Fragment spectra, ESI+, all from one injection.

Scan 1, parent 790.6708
> 20 %: 184.0741 [C5H15NO4P+], 790.6664 [precursor]
≤ 20 %: 88.1138, 185.0832 [C12H11NO+•], 400.2971 [C22H43NO3P+], 605.5306 [C35H74O5P+], 605.5515, 649.5110, 649.6442, 731.4915, 772.5492, 772.5865
Call: [M+H]+ of PC O-37:0, C45H92NO7P (rule-based lipid annotation). RT 8.8 min.

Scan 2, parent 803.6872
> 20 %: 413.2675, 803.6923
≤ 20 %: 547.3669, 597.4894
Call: Ion formula C49H91N2O6+; adduct and structure open. Another ion of the same compound would help confirm this. RT 9.3 min.

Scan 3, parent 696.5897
> 20 %: 369.3535 [C27H45+]
≤ 20 %: 293.2122 [C18H29O3+], 311.2232 [C18H31O4+], 679.5657 [C45H75O4+], 696.5936 [precursor]
Call: Ion C45H78NO4+, likely [M+NH4]+ of C45H74O4; structure open. Likely class: Steroids and steroid derivatives. RT 8.8 min.

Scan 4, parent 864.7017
> 20 %: 545.4553 [C35H61O4+], 551.5018 [C35H67O4+], 565.4828 [C35H65O5+], 577.5199 [C37H69O4+], 591.4968 [C37H67O5+], 597.4918 [C39H65O4+], 847.6803 [C55H91O6+]
≤ 20 %: 519.4407 [C33H59O4+], 543.4409 [C35H59O4+], 549.4879 [C35H65O4+], 567.4313, 569.4576 [C37H61O4+], 599.5049 [C39H67O4+], 619.5288 [C39H71O5+]
Call: Best ion formula, uncertain: C55H94NO6+. RT 9.5 min.

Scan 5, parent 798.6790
> 20 %: 264.2682 [C18H34N+], 391.2838 [C24H39O4+], 618.6168 [C41H80NO2+], 780.6777 [C47H90NO7+], 798.6782 [precursor]
≤ 20 %: 149.0237 [C8H5O3+], 184.0739 [C9H12O4+•], 250.2525 [C17H32N+], 252.2658, 261.1534, 600.5890, 600.6227, 602.6268 [C41H80NO+], 636.6188 [C45H80O+•]
Call: Ion C47H92NO8+, likely [M+H]+ of C47H91NO8; structure open. RT 8.1 min.

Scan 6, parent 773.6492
> 20 %: 632.6329 [C42H82NO2+], 773.6512 [precursor]
≤ 20 %: 184.0733 [C5H15NO4P+], 264.2667, 392.3902 [C26H50NO+], 614.6259 [C42H80NO+], 712.6047 [C42H83NO5P+], 755.6392
Call: Ion formula C44H90N2O6P+; adduct and structure open. Likely class: Organic phosphoric acids and derivatives. RT 8.3 min.

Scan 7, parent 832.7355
> 20 %: 88.1131, 184.0732 [C9H12O4+•], 521.4552 [C33H61O4+], 547.4714 [C35H63O4+], 573.4927 [C37H65O4+], 575.5059 [C37H67O4+], 601.5217 [C39H69O4+], 649.5143, 773.5120, 815.6824
≤ 20 %: 535.3352, 549.4915 [C35H65O4+], 559.3236, 603.5339 [C39H71O4+]
Call: Ion formula C52H98NO6+; adduct and structure open. Likely class: Glycerolipids. RT 9.3 min.

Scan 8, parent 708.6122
> 20 %: 411.3477 [C25H47O4+], 435.3482 [C27H47O4+], 575.5037 [C37H67O4+], 708.6141 [precursor]
≤ 20 %: 59.0628, 409.3352, 437.3579, 463.3808 [C29H51O4+], 491.4162, 493.4320, 519.4483, 521.4634, 547.4730 [C35H63O4+], 603.5381 [C39H71O4+]
Call: Ion formula C43H82NO6+; adduct and structure open. Likely class: Glycerolipids. RT 8.9 min.

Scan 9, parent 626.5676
> 20 %: 327.2895 [C20H39O3+], 339.2909 [C21H39O3+], 591.5386 [C38H71O4+], 626.5665 [precursor]
≤ 20 %: 313.2803, 353.3069, 609.5444 [C38H73O5+]
Call: Ion C38H76NO5+, likely [M+NH4]+ of C38H72O5; structure open. Likely class: Glycerolipids. RT 8.2 min.

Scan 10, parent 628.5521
> 20 %: 383.3188 [C23H43O4+], 411.3446, 439.3772 [C27H51O4+], 467.4076, 628.5476 [precursor]
≤ 20 %: 211.2044, 313.2728 [C19H37O3+], 328.2837 [C19H38NO3+], 355.2856 [C21H39O4+], 411.3835 [C26H51O3+], 467.4375, 495.4295, 523.4853, 593.5392
Call: Level 4: C37H74NO6+. RT 8.3 min.

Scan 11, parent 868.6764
> 20 %: 868.6793 [precursor]
≤ 20 %: 125.0046, 184.0727 [C9H12O4+•], 724.4996, 772.3070, 783.5579, 808.5878, 808.6270 [C47H87NO7P+], 809.5554, 809.5775, 810.6016 [C46H85NO8P+], 823.6517 [C48H90NO7P+•], 833.4020, 850.7184
Call: Fragments are those of a phosphatidylcholine. Mass fits PC 42:3, C50H94NO8P, as [M+H]+. Only the total of carbons and double bonds is known. RT 8.2 min.

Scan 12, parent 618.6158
> 20 %: 250.2522 [C17H32N+], 618.6240 [precursor]
≤ 20 %: 228.2661, 236.2352, 236.2457, 252.2617, 264.2694 [C18H34N+], 268.2649 [C17H34NO+], 282.2846, 600.5996, 600.6177
Call: Cer 41:1;O2, C41H81NO3, [M+H-H2O]+; ceramide by its class-specific fragments. Sum composition; the individual chains are not resolved. RT 8.7 min.

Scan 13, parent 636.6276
> 20 %: 264.2687 [C18H34N+], 618.6196 [C41H80NO2+]
≤ 20 %: 252.2691, 282.2789 [C18H36NO+], 588.6100, 600.6069 [C41H78NO+], 636.6304 [precursor]
Call: ceramide; Cer 18:1;O2/23:0; C41H81NO3; [M+H]+. Double-bond positions are not determined. RT 8.6 min.

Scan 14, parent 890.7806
> 20 %: 577.5198 [C37H69O4+], 599.5020, 855.7457 [C55H99O6+], 890.7805 [precursor]
≤ 20 %: 261.2223 [C18H29O+], 573.4856, 575.5034 [C37H67O4+], 591.4943, 593.5084, 617.5118, 837.7421, 873.7443
Call: Ion C55H104NO7+, likely [M+NH4]+ of C55H100O7; structure open. Likely class: Glycerolipids. RT 9.3 min.

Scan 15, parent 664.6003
> 20 %: 369.3519 [C27H45+], 495.2694, 608.4107, 646.6426
≤ 20 %: 384.3326, 440.2082, 496.2623, 496.2833, 552.3289, 552.3516, 608.3885, 629.5229, 647.5859, 664.5903
Call: Fragments are those of a cholesteryl ester. Mass fits CE 18:3, C45H74O2, as [M+NH4]+. Double-bond position and branching are not determined. RT 9.2 min.

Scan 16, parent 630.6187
> 20 %: 262.2527 [C18H32N+], 630.6179 [precursor]
≤ 20 %: 250.2513, 264.2673, 280.2745, 282.2833, 612.6000, 612.6285
Call: Formula only (level 4): ion C42H80NO2+; adduct uncertain. RT 8.5 min.

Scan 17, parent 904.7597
> 20 %: 577.5190 [C37H69O4+], 605.4755 [C37H65O6+], 631.4925 [C39H67O6+], 904.7469
≤ 20 %: 184.0732 [C9H12O4+•], 293.2113 [C18H29O3+], 869.7217, 887.7286
Call: Level 3: C55H98O8 | [M+NH4]+ | TG 52:4;O2 or isomer. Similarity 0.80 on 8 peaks. RT 9.0 min.

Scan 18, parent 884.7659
> 20 %: 573.4887 [C37H65O4+], 575.5018 [C37H67O4+], 867.7039
≤ 20 %: 88.1102, 184.0732, 337.2765 [C21H37O3+], 587.4627, 597.4995, 601.5182 [C39H69O4+], 611.4561, 625.5245 [C41H69O4+], 849.6753, 849.7186
Call: triacylglycerol; TG 53:5; C56H98O6; [M+NH4]+. Only the total of carbons and double bonds is known. RT 9.5 min.

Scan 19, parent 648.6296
> 20 %: 262.2529 [C18H32N+], 630.6178 [C42H80NO2+], 648.6307 [precursor]
≤ 20 %: 264.2689 [C18H34N+], 280.2652, 282.2801, 612.6084 [C42H78NO+]
Call: Ion formula C42H82NO3+; adduct and structure open. Likely class: Sphingolipids. RT 8.5 min.

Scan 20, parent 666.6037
> 20 %: 631.5647 [C41H75O4+], 666.5977 [precursor]
≤ 20 %: 339.2907 [C21H39O3+], 367.3237 [C23H43O3+], 369.3440, 648.6334, 649.5862
Call: Ion C41H80NO5+, likely [M+NH4]+ of C41H76O5; structure open. Likely class: Glycerolipids. RT 8.5 min.

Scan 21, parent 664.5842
> 20 %: 629.5491 [C41H73O4+], 664.5923 [precursor]
≤ 20 %: 337.2728, 339.2904 [C21H39O3+], 365.3062 [C23H41O3+], 367.3214 [C23H43O3+], 552.3297, 608.3970, 646.6149, 647.5691
Call: Ion C41H78NO5+, likely [M+NH4]+ of C41H74O5; structure open. Likely class: Glycerolipids. RT 8.2 min.

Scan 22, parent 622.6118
> 20 %: 264.2694 [C18H34N+], 604.6040 [C40H78NO2+], 622.6116 [precursor]
≤ 20 %: 236.2357, 282.2796 [C18H36NO+], 586.5952 [C40H76NO+]
Call: [M+H]+ of Cer 18:1;O2/22:0, C40H79NO3 (rule-based lipid annotation). RT 8.4 min.

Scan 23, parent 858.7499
> 20 %: 547.4722 [C35H63O4+]
≤ 20 %: 184.0735, 549.4852, 573.4874 [C37H65O4+], 575.5054 [C37H67O4+], 599.5068 [C39H67O4+], 601.5253, 613.4836, 763.5000, 775.5475, 793.5682, 841.6948
Call: Ion C54H100NO6+, likely [M+NH4]+ of C54H96O6; structure open. Likely class: Glycerolipids. RT 9.4 min.

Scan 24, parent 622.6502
> 20 %: 268.3003 [C18H38N+], 604.6397 [C41H82NO+], 622.6494 [precursor]
≤ 20 %: 282.3122, 286.3090, 321.2647, 321.2811, 325.3132, 354.3708, 587.6248, 605.6099
Call: Ion C41H84NO2+, likely [M+H]+ of C41H83NO2; structure open. RT 9.1 min.
Candidates for C41H83NO2 [M+H]+, with the chance of each: CCCCCCCCCCCCCCCCCCCCCCC(=O)NC(C)C(O)CCCCCCCCCCCCCCC (in silico) (18%); none of these (82%)

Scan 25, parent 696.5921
> 20 %: 369.3523 [C27H45+], 696.5949 [precursor]
≤ 20 %: 293.2132 [C18H29O3+], 311.2220 [C18H31O4+], 679.5672 [C45H75O4+]
Call: Ion C45H78NO4+, likely [M+NH4]+ of C45H74O4; structure open. Likely class: Steroids and steroid derivatives. RT 9.3 min.

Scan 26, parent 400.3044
> 20 %: 88.1129, 133.0832, 271.1539 [C14H23O5+], 383.2812 [C22H39O5+]
≤ 20 %: 89.0591, 121.0650 [C8H9O+], 233.2020, 327.1996, 338.9608
Call: Ion formula C22H42NO5+; adduct and structure open. Likely class: Benzene and substituted derivatives. RT 8.7 min.

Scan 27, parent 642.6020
> 20 %: 607.5674 [C39H75O4+]
≤ 20 %: 341.3055 [C21H41O3+], 642.6048 [precursor]
Call: Best ion formula, uncertain: C39H80NO5+. RT 8.8 min.

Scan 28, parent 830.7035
> 20 %: 830.6995 [precursor]
≤ 20 %: 88.1142, 184.0732 [C5H15NO4P+], 519.4418, 571.4727, 573.4763, 599.4948, 599.5152 [C36H72O4P+], 601.5135, 625.5107, 647.5020 [C36H72O7P+], 770.5343, 813.5651, 813.6487
Call: [M+H]+ of PC O-40:1, C48H96NO7P (rule-based lipid annotation). RT 9.1 min.

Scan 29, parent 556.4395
> 20 %: 371.2302 [C16H35O9+], 556.4414 [precursor]
≤ 20 %: 102.1269, 133.0886, 539.4325
Call: Ion formula C28H62NO9+; adduct and structure open. Likely class: Organooxygen compounds. RT 8.3 min.

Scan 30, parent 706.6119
> 20 %: 369.3529 [C27H45+], 671.5770 [C47H75O2+]
≤ 20 %: 147.1164, 161.1335, 303.2297, 367.3380 [C27H43+], 706.6130 [precursor]
Call: Lipid CE 20:4;O (C47H76O3, [M+NH4]+); chains and positions are not fixed. RT 9.2 min.

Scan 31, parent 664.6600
> 20 %: 278.2850 [C19H36N+], 646.6486 [C43H84NO2+], 664.6600 [precursor]
≤ 20 %: 264.2688 [C18H34N+], 296.2956 [C19H38NO+], 628.6379 [C43H82NO+]
Call: Ion C43H86NO3+, likely [M+H]+ of C43H85NO3; structure open. Likely class: Sphingolipids. RT 9.0 min.

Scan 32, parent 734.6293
> 20 %: 734.6259 [precursor]
≤ 20 %: 184.0718, 435.3420, 437.3611 [C27H49O4+], 439.3840, 461.3663 [C29H49O4+], 489.4029, 517.4287 [C33H57O4+], 547.4673, 547.4980, 573.4874 [C37H65O4+], 575.5057 [C37H67O4+], 601.5326 [C43H69O+], 699.6052
Call: The ion is best explained as C45H84NO6+. RT 9.0 min.

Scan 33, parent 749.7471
> 20 %: 264.2696 [C18H34N+], 632.6362 [C42H82NO2+], 650.6469 [C42H84NO3+], 749.7527 [precursor]
≤ 20 %: 282.2803 [C18H36NO+], 432.3531, 433.3572, 614.6248
Call: Lipid Cer 48:2;O2 (C48H93NO3, [M+NH4]+); chains and positions are not fixed. RT 8.9 min.

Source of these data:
Method: QTOF positive mode
Run type: pooled QC
Dataset: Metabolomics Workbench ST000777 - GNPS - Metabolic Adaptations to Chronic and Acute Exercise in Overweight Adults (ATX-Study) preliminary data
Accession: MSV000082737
